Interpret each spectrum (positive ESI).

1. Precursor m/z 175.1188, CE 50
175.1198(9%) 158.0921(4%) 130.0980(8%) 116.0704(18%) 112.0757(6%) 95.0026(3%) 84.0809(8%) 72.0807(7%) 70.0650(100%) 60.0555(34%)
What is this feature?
Level 2: Arginine | C6H14N4O2 | [M+H]+ | N=C(N)NCCCC(N)C(=O)O Stereochemistry is not determined. Belongs to Organic acids and derivatives > Carboxylic acids and derivatives. Retention time: 838 s.
Peak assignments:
70.0650 C4H8N+
72.0807 C4H10N+
116.0704 C5H10NO2+ (piece *CCCC(N)C(=O)O)
130.0980 C5H12N3O+ (CH3NO lost)
158.0921 C6H12N3O2+ (NH3 lost)
175.1198 C6H15N4O2+ (precursor)

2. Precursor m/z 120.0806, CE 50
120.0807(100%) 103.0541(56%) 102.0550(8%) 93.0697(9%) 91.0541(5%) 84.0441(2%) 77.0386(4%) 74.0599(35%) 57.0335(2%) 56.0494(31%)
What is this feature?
Composition C8H10N+; not identified further. Possibly formed in the source. Retention time: 834 s.
Peak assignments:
56.0494 C3H6N+ (C5H4 lost)
77.0386 C6H5+ (C2H5N lost)
91.0541 C7H7+ (CH3N lost)
93.0697 C7H9+ (HCN lost)
103.0541 C8H7+ (NH3 lost)
120.0807 C8H10N+ (precursor)

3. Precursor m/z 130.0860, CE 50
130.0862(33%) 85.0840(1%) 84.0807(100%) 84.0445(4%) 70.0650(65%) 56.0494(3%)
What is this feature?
Composition C6H12NO2+; not identified further. Class: Carboxylic acids and derivatives. Possibly formed in the source. Retention time: 836 s.
Peak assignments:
70.0650 C4H8N+ (C2H4O2 lost)
84.0807 C5H10N+ (CH2O2 lost)
130.0862 C6H12NO2+ (precursor)

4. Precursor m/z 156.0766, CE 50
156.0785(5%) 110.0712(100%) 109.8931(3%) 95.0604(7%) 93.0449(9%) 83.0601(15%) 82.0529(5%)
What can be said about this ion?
C6H9N3O2, seen as [M+H]+. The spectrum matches histidine, NC(Cc1cnc[nH]1)C(=O)O (MSI level 2). (Carboxylic acids and derivatives). Retention time: 839 s.
Peak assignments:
83.0601 C4H7N2+ (piece *Cc1cnc[nH]1)
93.0449 C5H5N2+ (CH5NO2 lost)
95.0604 C5H7N2+ (CH3NO2 lost)
110.0712 C5H8N3+ histidine immonium
156.0785 C6H10N3O2+ (precursor)

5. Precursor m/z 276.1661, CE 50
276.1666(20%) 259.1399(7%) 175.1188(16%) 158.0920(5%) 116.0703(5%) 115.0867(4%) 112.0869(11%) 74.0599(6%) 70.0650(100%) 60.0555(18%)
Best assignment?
Level 3: related to the [M+H]+ ion of Valylarginine, CC(C)C(N)C(=O)NC(CCCN=C(N)N)C(=O)O, with +O -CH2 (+1.9793 Da). So [M+H]+ of C10H21N5O4. The link is tentative. Retention time: 837 s.
Peak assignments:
70.0650 C4H8N+
74.0599 C3H8NO+
112.0869 C5H10N3+
115.0867 C5H11N2O+
116.0703 C5H10NO2+
158.0920 C6H12N3O2+
175.1188 C6H15N4O2+
259.1399 C10H19N4O4+ (NH3 lost)
276.1666 C10H22N5O4+ (precursor)

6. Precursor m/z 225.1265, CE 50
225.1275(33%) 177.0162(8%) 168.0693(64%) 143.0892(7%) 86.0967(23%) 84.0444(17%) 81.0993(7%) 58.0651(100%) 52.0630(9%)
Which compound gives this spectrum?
Composition C8H21N2O3S+; not identified further. Retention time: 834 s.
Peak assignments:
58.0651 C3H8N+
84.0444 C4H6NO+
86.0967 C5H12N+
168.0693 C5H14NO3S+ (C3H7N lost)
225.1275 C8H21N2O3S+ (precursor)
Possible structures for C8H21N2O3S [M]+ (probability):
3-aminopropyl-dimethyl-(3-sulfopropyl)azanium, C[N+](C)(CCCN)CCCS(=O)(=O)O: 0.30
something else: 0.70

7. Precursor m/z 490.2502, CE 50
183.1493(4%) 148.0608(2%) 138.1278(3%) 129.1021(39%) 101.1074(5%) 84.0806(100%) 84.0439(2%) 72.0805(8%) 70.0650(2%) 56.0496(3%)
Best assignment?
Composition C20H36N5O9+; not identified further. Retention time: 835 s.
Peak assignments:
72.0805 C4H10N+
84.0806 C5H10N+
101.1074 C5H13N2+
129.1021 C6H13N2O+
183.1493 C10H19N2O+

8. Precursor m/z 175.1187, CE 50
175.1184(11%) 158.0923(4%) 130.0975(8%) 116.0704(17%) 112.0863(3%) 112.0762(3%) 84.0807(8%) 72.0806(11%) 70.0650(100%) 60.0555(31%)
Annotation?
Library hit: Arginine; C6H14N4O2; [M+H]+; N=C(N)NCCCC(N)C(=O)O. A positional isomer or stereoisomer could give the same spectrum. May be an in-source fragment of scan 5. Retention time: 834 s.
Peak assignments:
70.0650 C4H8N+
72.0806 C4H10N+
112.0863 C5H10N3+ (CH5NO2 lost)
116.0704 C5H10NO2+ (piece *CCCC(N)C(=O)O)
130.0975 C5H12N3O+ (CH3NO lost)
158.0923 C6H12N3O2+ (NH3 lost)
175.1184 C6H15N4O2+ (precursor)

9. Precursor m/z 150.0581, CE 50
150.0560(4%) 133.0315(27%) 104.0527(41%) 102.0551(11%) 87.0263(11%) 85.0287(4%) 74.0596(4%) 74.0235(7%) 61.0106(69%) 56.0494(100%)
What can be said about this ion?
Neutral formula C5H11NO2S ([M+H]+); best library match Methionine, SMILES CSCCC(N)C(=O)O. No standard was run, so an isomer is possible. Retention time: 838 s.
Peak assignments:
56.0494 C3H6N+ (C2H6O2S lost)
61.0106 C2H5S+ (C3H7NO2 lost)
74.0235 C2H4NO2+ (C3H8S lost)
74.0596 C3H8NO+ (C2H4OS lost)
85.0287 C4H5O2+ (CH7NS lost)
87.0263 C4H7S+ (CH5NO2 lost)
102.0551 C4H8NO2+ (CH4S lost)
104.0527 C4H10NS+ (CH2O2 lost)
133.0315 C5H9O2S+ (NH3 lost)

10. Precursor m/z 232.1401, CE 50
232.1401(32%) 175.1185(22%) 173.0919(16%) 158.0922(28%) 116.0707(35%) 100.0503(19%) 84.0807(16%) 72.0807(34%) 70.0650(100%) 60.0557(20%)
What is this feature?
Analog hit: 2-(2-amino-5-carbamimidamidopentanamido)-3-methylpentanoic acid | CCC(C)C(NC(=O)C(N)CCCN=C(N)N)C(=O)O | [M+H]+ | delta -56.0626 | -C4H8. Ion C8H18N5O3+, neutral C8H17N5O3. The formula is firmer than the structure. Retention time: 838 s.
Peak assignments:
70.0650 C4H8N+
72.0807 C4H10N+
84.0807 C5H10N+
100.0503 C3H6N3O+
116.0707 C5H10NO2+
158.0922 C6H12N3O2+ (C2H6N2O lost)
173.0919 C7H13N2O3+ (CH5N3 lost)
175.1185 C6H15N4O2+ (C2H3NO lost)
232.1401 C8H18N5O3+ (precursor)

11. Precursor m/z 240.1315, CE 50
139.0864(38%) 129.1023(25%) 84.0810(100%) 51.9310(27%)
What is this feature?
C9H19N3NaO3+; most likely C9H19N3O3 as [M+Na]+. No structure assigned. Another ion of the same compound would help confirm this. Retention time: 833 s.
Peak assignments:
84.0810 C5H10N+
129.1023 C6H13N2O+
139.0864 C7H11N2O+

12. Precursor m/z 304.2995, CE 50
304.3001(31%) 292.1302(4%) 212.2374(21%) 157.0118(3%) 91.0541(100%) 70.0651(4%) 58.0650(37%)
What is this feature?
Composition C21H38N+; not identified further. Retention time: 835 s.
Peak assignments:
58.0650 C3H8N+
91.0541 C7H7+
212.2374 C14H30N+ (C7H8 lost)
304.3001 C21H38N+ (precursor)

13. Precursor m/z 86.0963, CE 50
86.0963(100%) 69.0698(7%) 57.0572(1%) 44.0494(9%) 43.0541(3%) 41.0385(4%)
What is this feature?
Composition C5H12N+; not identified further. Retention time: 835 s.
Peak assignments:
41.0385 C3H5+ (C2H7N lost)
43.0541 C3H7+ (C2H5N lost)
44.0494 C2H6N+ (C3H6 lost)
69.0698 C5H9+ (NH3 lost)
86.0963 C5H12N+ (precursor)

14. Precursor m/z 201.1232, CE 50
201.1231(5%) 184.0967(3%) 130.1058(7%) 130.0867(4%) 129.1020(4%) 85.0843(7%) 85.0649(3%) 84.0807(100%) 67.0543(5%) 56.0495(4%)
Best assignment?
Composition C9H17N2O3+; not identified further. Class: Carboxylic acids and derivatives. Possibly formed in the source. Retention time: 835 s.
Peak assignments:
67.0543 C5H7+
84.0807 C5H10N+
201.1231 C9H17N2O3+ (precursor)

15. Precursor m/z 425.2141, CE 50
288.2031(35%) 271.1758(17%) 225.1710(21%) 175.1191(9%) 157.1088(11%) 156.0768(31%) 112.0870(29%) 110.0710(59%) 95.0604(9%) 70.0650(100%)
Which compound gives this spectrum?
C18H29N6O6+; most likely C18H28N6O6 as [M+H]+. No structure assigned. Retention time: 838 s.
Peak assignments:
70.0650 C4H8N+
95.0604 C5H7N2+
110.0710 C5H8N3+
112.0870 C5H10N3+
156.0768 C6H10N3O2+
157.1088 C6H13N4O+
175.1191 C6H15N4O2+
225.1710 C11H21N4O+
271.1758 C12H23N4O3+
288.2031 C12H26N5O3+

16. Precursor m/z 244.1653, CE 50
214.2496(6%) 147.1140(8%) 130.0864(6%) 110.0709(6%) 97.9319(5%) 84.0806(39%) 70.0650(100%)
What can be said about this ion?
Composition C11H22N3O3+; not identified further. Class: Carboxylic acids and derivatives. Possibly formed in the source. Retention time: 836 s.
Peak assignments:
70.0650 C4H8N+
84.0806 C5H10N+
110.0709 C5H8N3+
130.0864 C6H12NO2+

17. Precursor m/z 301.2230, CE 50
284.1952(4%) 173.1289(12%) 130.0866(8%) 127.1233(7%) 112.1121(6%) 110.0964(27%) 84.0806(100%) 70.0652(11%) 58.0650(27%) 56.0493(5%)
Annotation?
C14H29N4O3+; most likely C14H28N4O3 as [M+H]+. No structure assigned. Class: Carboxylic acids and derivatives. Retention time: 836 s.
Peak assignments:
56.0493 C3H6N+
58.0650 C3H8N+
70.0652 C4H8N+
84.0806 C5H10N+
110.0964 C7H12N+
112.1121 C7H14N+
127.1233 C7H15N2+
130.0866 C6H12NO2+
173.1289 C8H17N2O2+

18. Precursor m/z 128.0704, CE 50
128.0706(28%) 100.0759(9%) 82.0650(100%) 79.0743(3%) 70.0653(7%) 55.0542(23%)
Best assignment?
Composition C6H10NO2+; not identified further. Retention time: 837 s.
Peak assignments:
55.0542 C4H7+ (C2H3NO2 lost)
70.0653 C4H8N+ (C2H2O2 lost)
82.0650 C5H8N+ (CH2O2 lost)
100.0759 C5H10NO+ (CO lost)
128.0706 C6H10NO2+ (precursor)
Possible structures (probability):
O=C(O)C1=NCCCC1 as [M+H]+: 0.31
Isoguvacine, O=C(O)C1=CCNCC1 as [M+H]+: 0.07
O=C(O)C1CCC(O)CN1 as [M+H-H2O]+: 0.04
4-Methylene-proline, C=C1CNC(C(=O)O)C1 as [M+H]+: 0.04
something else: 0.54

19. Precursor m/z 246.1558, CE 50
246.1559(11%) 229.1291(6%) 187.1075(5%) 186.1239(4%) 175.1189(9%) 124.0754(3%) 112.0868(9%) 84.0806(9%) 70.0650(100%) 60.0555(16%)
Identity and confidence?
Level 3: related to the [M+H]+ ion of 2-(2-amino-5-carbamimidamidopentanamido)-3-methylpentanoic acid, CCC(C)C(NC(=O)C(N)CCCN=C(N)N)C(=O)O, with -C3H6 (-42.0470 Da). Formula C9H19N5O3, [M+H]+. The link is tentative. Retention time: 835 s.
Peak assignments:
70.0650 C4H8N+
84.0806 C5H10N+
112.0868 C5H10N3+
175.1189 C6H15N4O2+ (C3H5NO lost)
186.1239 C8H16N3O2+ (CH4N2O lost)
187.1075 C8H15N2O3+ (CH5N3 lost)
229.1291 C9H17N4O3+ (NH3 lost)
246.1559 C9H20N5O3+ (precursor)

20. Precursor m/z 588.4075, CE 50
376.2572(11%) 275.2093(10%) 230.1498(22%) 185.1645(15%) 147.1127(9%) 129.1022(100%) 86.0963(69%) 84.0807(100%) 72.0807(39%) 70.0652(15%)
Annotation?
C27H54N7O7+; most likely C27H53N7O7 as [M+H]+. No structure assigned. Class: Polypeptides. Retention time: 833 s.
Peak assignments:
70.0652 C4H8N+
72.0807 C4H10N+
84.0807 C5H10N+
86.0963 C5H12N+
129.1022 C6H13N2O+
147.1127 C6H15N2O2+
185.1645 C10H21N2O+
230.1498 C10H20N3O3+
Possible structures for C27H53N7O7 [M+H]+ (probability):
CCC(C)C(NC(=O)C(N)C(C)C)C(=O)NC(C(=O)NC(CCCCN)C(=O)NC(CCCCN)C(=O)O)C(C)O (in silico): 0.15
something else: 0.85

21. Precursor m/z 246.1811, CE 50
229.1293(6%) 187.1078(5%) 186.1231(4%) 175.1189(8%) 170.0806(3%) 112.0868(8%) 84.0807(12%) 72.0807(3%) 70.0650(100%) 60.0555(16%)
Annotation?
Composition C11H24N3O3+; not identified further. Class: Carboxylic acids and derivatives. Retention time: 835 s.
Peak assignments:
70.0650 C4H8N+
84.0807 C5H10N+
112.0868 C5H10N3+
187.1078 C8H15N2O3+ (C3H9N lost)

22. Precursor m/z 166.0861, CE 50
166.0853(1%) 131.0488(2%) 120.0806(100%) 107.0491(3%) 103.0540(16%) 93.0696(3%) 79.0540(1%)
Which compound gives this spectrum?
Level 2: Phenylalanine | C9H11NO2 | [M+H]+ | NC(Cc1ccccc1)C(=O)O. Belongs to Organic acids and derivatives > Carboxylic acids and derivatives. Retention time: 838 s.
Peak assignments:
79.0540 C6H7+ (C3H5NO2 lost)
93.0696 C7H9+ (C2H3NO2 lost)
103.0540 C8H7+ (CH5NO2 lost)
107.0491 C7H7O+ (C2H5NO lost)
120.0806 C8H10N+ (CH2O2 lost)
131.0488 C9H7O+ (H2O + NH3 lost)
166.0853 C9H12NO2+ (precursor)

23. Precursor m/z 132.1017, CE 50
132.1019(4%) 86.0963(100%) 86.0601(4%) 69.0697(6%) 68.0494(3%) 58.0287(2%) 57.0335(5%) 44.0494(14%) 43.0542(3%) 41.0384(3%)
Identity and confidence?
Tentative: Leucine (C6H13NO2, [M+H]+), CC(C)CC(N)C(=O)O, or a close isomer. Ambiguous: Norleucine (CCCCC(N)C(=O)O) fits too. Retention time: 836 s.
Peak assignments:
41.0384 C3H5+ (C3H9NO2 lost)
43.0542 C3H7+ (C3H7NO2 lost)
44.0494 C2H6N+ (C4H8O2 lost)
69.0697 C5H9+ (CH5NO2 lost)
86.0963 C5H12N+ (CH2O2 lost)
132.1019 C6H14NO2+ (precursor)

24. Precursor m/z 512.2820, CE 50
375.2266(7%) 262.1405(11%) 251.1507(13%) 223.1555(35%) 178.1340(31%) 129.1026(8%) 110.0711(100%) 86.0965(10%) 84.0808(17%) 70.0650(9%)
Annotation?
C22H38N7O7+; most likely C22H37N7O7 as [M+H]+. No structure assigned. Class: Polypeptides. Retention time: 834 s.
Peak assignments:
70.0650 C4H8N+
84.0808 C5H10N+
86.0965 C5H12N+
110.0711 C5H8N3+
129.1026 C6H13N2O+
178.1340 C10H16N3+
223.1555 C11H19N4O+
251.1507 C12H19N4O2+
262.1405 C11H16N7O+
Possible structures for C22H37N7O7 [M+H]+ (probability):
CCC(C)C(NC(=O)C(N)Cc1cnc[nH]1)C(=O)NC(CCCCN)C(=O)NC(CC(=O)O)C(=O)O (in silico): 0.06
CC(C)CC(NC(=O)C(N)Cc1cnc[nH]1)C(=O)NC(CCCCN)C(=O)NC(CC(=O)O)C(=O)O (in silico): 0.04
something else: 0.90

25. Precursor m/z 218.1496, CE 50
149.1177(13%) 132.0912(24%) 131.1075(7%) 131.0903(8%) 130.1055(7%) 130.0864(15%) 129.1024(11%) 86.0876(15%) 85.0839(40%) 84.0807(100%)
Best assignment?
Composition C9H20N3O3+; not identified further. Retention time: 834 s.
Peak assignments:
84.0807 C5H10N+
129.1024 C6H13N2O+ (C3H7NO2 lost)
130.0864 C6H12NO2+ (C3H8N2O lost)
131.1075 C7H15O2+ (C2H5N3O lost)
149.1177 C7H17O3+ (C2H3N3 lost)

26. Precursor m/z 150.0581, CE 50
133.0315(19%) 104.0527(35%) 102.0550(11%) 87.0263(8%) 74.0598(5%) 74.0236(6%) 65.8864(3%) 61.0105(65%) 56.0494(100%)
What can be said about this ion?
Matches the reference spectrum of Methionine. Formula C5H11NO2S, ion [M+H]+, structure CSCCC(N)C(=O)O. Retention time: 834 s.
Peak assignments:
56.0494 C3H6N+ (C2H6O2S lost)
61.0105 C2H5S+ (C3H7NO2 lost)
74.0236 C2H4NO2+ (C3H8S lost)
74.0598 C3H8NO+ (C2H4OS lost)
87.0263 C4H7S+ (CH5NO2 lost)
102.0550 C4H8NO2+ (CH4S lost)
104.0527 C4H10NS+ (CH2O2 lost)
133.0315 C5H9O2S+ (NH3 lost)

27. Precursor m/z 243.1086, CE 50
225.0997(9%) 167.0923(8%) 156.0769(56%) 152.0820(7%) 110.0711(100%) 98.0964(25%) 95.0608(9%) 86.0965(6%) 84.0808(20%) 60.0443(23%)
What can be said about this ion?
C9H14N4O4, [M+H]+: Ser-His or an isomer (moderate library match). NC(CO)C(=O)NC(Cc1cnc[nH]1)C(=O)O. Retention time: 835 s.
Peak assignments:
60.0443 C2H6NO+
95.0608 C5H7N2+
110.0711 C5H8N3+
152.0820 C7H10N3O+ (C2H5NO3 lost)
156.0769 C6H10N3O2+ (C3H5NO2 lost)
167.0923 C7H11N4O+ (C2H4O3 lost)

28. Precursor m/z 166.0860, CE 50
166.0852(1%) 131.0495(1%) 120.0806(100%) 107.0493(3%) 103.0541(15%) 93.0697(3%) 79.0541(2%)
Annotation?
[M+H]+, C9H11NO2, NC(Cc1ccccc1)C(=O)O, Phenylalanine [level 2] No standard was run, so an isomer is possible. Retention time: 834 s.
Peak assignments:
79.0541 C6H7+ (C3H5NO2 lost)
93.0697 C7H9+ (C2H3NO2 lost)
103.0541 C8H7+ (CH5NO2 lost)
107.0493 C7H7O+ (C2H5NO lost)
120.0806 C8H10N+ (CH2O2 lost)
131.0495 C9H7O+ (H2O + NH3 lost)
166.0852 C9H12NO2+ (precursor)

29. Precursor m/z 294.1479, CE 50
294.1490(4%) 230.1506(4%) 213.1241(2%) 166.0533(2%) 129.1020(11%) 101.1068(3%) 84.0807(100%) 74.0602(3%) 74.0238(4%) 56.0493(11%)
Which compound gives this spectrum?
C11H24N3O4S+; most likely C11H23N3O4S as [M+H]+. No structure assigned. Class: Carboxylic acids and derivatives. Retention time: 839 s.
Peak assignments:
56.0493 C3H6N+
84.0807 C5H10N+
129.1020 C6H13N2O+
230.1506 C10H20N3O3+ (CH4OS lost)
294.1490 C11H24N3O4S+ (precursor)
Possible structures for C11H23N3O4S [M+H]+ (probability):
2-(2,6-diaminohexanoylamino)-4-methylsulfinylbutanoic acid, CS(=O)CCC(NC(=O)C(N)CCCCN)C(=O)O: 0.25
CS(=O)CCC(N)C(=O)NC(CCCCN)C(=O)O (in silico): 0.06
something else: 0.69

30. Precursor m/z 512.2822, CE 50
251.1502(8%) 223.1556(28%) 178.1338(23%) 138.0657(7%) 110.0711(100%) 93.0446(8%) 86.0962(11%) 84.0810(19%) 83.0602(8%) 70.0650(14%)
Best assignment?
C22H38N7O7+; most likely C22H37N7O7 as [M+H]+. No structure assigned. Class: Polypeptides. Retention time: 838 s.
Peak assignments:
70.0650 C4H8N+
83.0602 C4H7N2+
84.0810 C5H10N+
86.0962 C5H12N+
93.0446 C5H5N2+
110.0711 C5H8N3+
138.0657 C6H8N3O+
178.1338 C10H16N3+
223.1556 C11H19N4O+
251.1502 C12H19N4O2+
Possible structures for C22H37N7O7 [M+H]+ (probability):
CCC(C)C(NC(=O)C(N)Cc1cnc[nH]1)C(=O)NC(CCCCN)C(=O)NC(CC(=O)O)C(=O)O (in silico): 0.06
CC(C)CC(NC(=O)C(N)Cc1cnc[nH]1)C(=O)NC(CCCCN)C(=O)NC(CC(=O)O)C(=O)O (in silico): 0.04
something else: 0.90

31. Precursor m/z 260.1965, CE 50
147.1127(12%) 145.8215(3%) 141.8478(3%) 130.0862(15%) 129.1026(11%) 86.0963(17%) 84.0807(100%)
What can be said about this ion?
Putatively H-Lys-Leu-OH (C12H25N3O3, [M+H]+): CC(C)CC(NC(=O)C(N)CCCCN)C(=O)O Alternative with the same formula: Lysyl-Isoleucine (CCC(C)C(NC(=O)C(N)CCCCN)C(=O)O). Retention time: 834 s.
Peak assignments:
84.0807 C5H10N+
86.0963 C5H12N+
129.1026 C6H13N2O+
130.0862 C6H12NO2+
147.1127 C6H15N2O2+

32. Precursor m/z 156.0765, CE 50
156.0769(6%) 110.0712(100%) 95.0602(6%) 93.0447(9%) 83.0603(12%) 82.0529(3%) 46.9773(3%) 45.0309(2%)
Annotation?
C6H9N3O2, seen as [M+H]+. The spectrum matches histidine, NC(Cc1cnc[nH]1)C(=O)O (MSI level 2). No standard was run, so an isomer is possible. Co-elutes with scan 27, which gives this ion as a fragment: possibly formed in the source. Retention time: 835 s.
Peak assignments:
83.0603 C4H7N2+ (piece *Cc1cnc[nH]1)
93.0447 C5H5N2+ (CH5NO2 lost)
95.0602 C5H7N2+ (CH3NO2 lost)
110.0712 C5H8N3+ histidine immonium
156.0769 C6H10N3O2+ (precursor)

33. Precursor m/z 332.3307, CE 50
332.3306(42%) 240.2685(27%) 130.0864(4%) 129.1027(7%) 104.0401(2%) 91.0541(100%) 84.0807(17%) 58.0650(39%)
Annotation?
Composition C23H42N+; not identified further. Class: Benzene and substituted derivatives. Retention time: 837 s.
Peak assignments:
58.0650 C3H8N+
84.0807 C5H10N+
91.0541 C7H7+
240.2685 C16H34N+ (C7H8 lost)
332.3306 C23H42N+ (precursor)

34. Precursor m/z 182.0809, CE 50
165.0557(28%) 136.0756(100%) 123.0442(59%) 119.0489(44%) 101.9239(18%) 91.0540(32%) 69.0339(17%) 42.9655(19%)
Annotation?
Putatively Tyrosine (C9H11NO3, [M+H]+): NC(Cc1ccc(O)cc1)C(=O)O. Class: Organic acids and derivatives > Carboxylic acids and derivatives. Retention time: 832 s.
Peak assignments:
91.0540 C7H7+ (C2H5NO3 lost)
119.0489 C8H7O+ (CH5NO2 lost)
123.0442 C7H7O2+ (C2H5NO lost)
136.0756 C8H10NO+ (CH2O2 lost)

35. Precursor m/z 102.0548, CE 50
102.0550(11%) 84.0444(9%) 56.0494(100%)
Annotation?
Composition C4H8NO2+; not identified further. Possibly formed in the source. Retention time: 836 s.
Peak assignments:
56.0494 C3H6N+ (CH2O2 lost)
84.0444 C4H6NO+ (H2O lost)
102.0550 C4H8NO2+ (precursor)

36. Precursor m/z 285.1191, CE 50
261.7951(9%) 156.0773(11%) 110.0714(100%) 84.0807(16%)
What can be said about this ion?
C11H17N4O5+; most likely C11H16N4O5 as [M+H]+. No structure assigned. Class: Carboxylic acids and derivatives. Retention time: 833 s.
Peak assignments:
84.0807 C5H10N+
110.0714 C5H8N3+
156.0773 C6H10N3O2+
Possible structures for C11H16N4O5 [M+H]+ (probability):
Histidylglutamic acid, NC(Cc1c[nH]cn1)C(=O)NC(CCC(=O)O)C(=O)O: 0.13
gamma-Glu-His, NC(CCC(=O)NC(Cc1cnc[nH]1)C(=O)O)C(=O)O: 0.13
something else: 0.74

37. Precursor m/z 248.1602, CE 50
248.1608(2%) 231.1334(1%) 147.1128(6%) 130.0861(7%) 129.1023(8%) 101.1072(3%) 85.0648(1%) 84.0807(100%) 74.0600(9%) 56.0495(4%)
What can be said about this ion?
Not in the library, but it fragments like Lysyl-serine (NCCCCC(N)C(=O)NC(CO)C(=O)O) offset by +14.0157 = +CH2. Ion C10H22N3O4+, neutral C10H21N3O4. Reads as one more CH2 (methylated form or homolog). Retention time: 835 s.
Peak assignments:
56.0495 C3H6N+
84.0807 C5H10N+
85.0648 C5H9O+
101.1072 C5H13N2+
129.1023 C6H13N2O+
130.0861 C6H12NO2+
147.1128 C6H15N2O2+
231.1334 C10H19N2O4+ (NH3 lost)
248.1608 C10H22N3O4+ (precursor)

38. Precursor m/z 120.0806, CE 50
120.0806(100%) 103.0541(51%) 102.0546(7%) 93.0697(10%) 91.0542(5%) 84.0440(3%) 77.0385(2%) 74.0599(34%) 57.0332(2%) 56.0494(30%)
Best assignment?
Composition C8H10N+; not identified further. Possibly formed in the source. Retention time: 838 s.
Peak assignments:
56.0494 C3H6N+ (C5H4 lost)
91.0542 C7H7+ (CH3N lost)
93.0697 C7H9+ (HCN lost)
103.0541 C8H7+ (NH3 lost)
120.0806 C8H10N+ (precursor)

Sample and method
MS platform: Thermo Orbitrap Exploris 240
Run type: pooled QC
Sample: material: Bacterial cells
Project: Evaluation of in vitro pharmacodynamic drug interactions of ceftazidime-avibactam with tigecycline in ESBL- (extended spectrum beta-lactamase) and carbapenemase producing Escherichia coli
